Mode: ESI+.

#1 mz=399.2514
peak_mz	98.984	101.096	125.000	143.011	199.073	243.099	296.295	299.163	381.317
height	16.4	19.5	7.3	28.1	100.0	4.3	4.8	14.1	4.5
[M+H]+ of C18H39O7P. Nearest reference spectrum Tri(butoxyethyl)phosphate, CCCCOCCOP(=O)(OCCOCCCC)OCCOCCCC; the fit is partial, so an isomer is as likely. Eluted at 1212 s.
Annotated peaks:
  299.163: C12H28O6P+ loss of C6H12O
  243.099: C8H20O6P+ loss of C10H20O
  199.073: C6H16O5P+
  143.011: C2H8O5P+
  125.000: C2H6O4P+

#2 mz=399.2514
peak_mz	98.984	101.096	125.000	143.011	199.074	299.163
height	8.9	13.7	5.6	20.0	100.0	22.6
C18H39O7P, [M+H]+: Tri(butoxyethyl)phosphate or an isomer (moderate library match). CCCCOCCOP(=O)(OCCOCCCC)OCCOCCCC. Eluted at 1243 s.
Annotated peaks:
  299.163: C12H28O6P+ loss of C6H12O
  199.074: C6H16O5P+
  143.011: C2H8O5P+
  125.000: C2H6O4P+
  101.096: C6H13O+
  98.984: H4O4P+

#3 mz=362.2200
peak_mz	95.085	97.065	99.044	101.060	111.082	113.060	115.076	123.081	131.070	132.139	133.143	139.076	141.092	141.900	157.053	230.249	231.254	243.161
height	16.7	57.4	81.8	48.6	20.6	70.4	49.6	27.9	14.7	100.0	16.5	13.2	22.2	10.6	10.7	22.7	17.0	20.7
Ion formula C17H32NO7+; adduct and structure open. Eluted at 1250 s.
Annotated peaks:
  230.249: C14H32NO+ loss of C3O6
  157.053: C10H7NO+•
  141.092: C8H13O2+
  139.076: C8H11O2+
  131.070: C6H11O3+
  123.081: C8H11O+
  115.076: C6H11O2+
  113.060: C6H9O2+
  111.082: C7H11O+
  101.060: C5H9O2+
  99.044: C5H7O2+
  97.065: C6H9O+
  95.085: C7H11+

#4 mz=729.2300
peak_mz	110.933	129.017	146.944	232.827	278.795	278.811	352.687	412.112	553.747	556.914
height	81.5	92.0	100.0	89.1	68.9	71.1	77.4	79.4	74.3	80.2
Unknown. Eluted at 1306 s.

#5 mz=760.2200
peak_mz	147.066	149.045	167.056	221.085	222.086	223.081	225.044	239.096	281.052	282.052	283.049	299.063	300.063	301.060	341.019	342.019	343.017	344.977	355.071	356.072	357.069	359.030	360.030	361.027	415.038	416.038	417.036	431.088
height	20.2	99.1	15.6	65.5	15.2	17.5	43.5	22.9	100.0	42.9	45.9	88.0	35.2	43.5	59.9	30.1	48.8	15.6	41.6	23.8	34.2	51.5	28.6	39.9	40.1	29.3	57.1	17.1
No annotation. Eluted at 1361 s.

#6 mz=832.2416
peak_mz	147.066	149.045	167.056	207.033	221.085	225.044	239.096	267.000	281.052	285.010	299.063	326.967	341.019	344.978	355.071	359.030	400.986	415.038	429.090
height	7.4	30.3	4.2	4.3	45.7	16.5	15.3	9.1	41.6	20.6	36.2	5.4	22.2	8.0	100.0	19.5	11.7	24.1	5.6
No confident match or formula. Eluted at 1418 s.

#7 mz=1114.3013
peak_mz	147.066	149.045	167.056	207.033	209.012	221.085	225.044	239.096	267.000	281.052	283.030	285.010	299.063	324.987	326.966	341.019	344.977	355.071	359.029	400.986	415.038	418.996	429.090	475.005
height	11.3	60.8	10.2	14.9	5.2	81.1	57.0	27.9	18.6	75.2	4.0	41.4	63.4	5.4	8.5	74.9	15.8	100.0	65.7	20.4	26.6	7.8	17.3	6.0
Unassigned. Eluted at 1517 s.

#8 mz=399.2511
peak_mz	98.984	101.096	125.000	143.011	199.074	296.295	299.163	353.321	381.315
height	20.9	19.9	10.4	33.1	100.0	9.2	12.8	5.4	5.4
C18H39O7P, [M+H]+: Tri(butoxyethyl)phosphate or an isomer (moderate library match). CCCCOCCOP(=O)(OCCOCCCC)OCCOCCCC. Eluted at 1582 s.
Annotated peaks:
  299.163: C12H28O6P+ loss of C6H12O
  199.074: C6H16O5P+
  143.011: C2H8O5P+
  125.000: C2H6O4P+

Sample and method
Mass spectrometer: LTQ Velos ETD
Method: LC-MS/MS lipidomics, positive mode
Run type: blank
Data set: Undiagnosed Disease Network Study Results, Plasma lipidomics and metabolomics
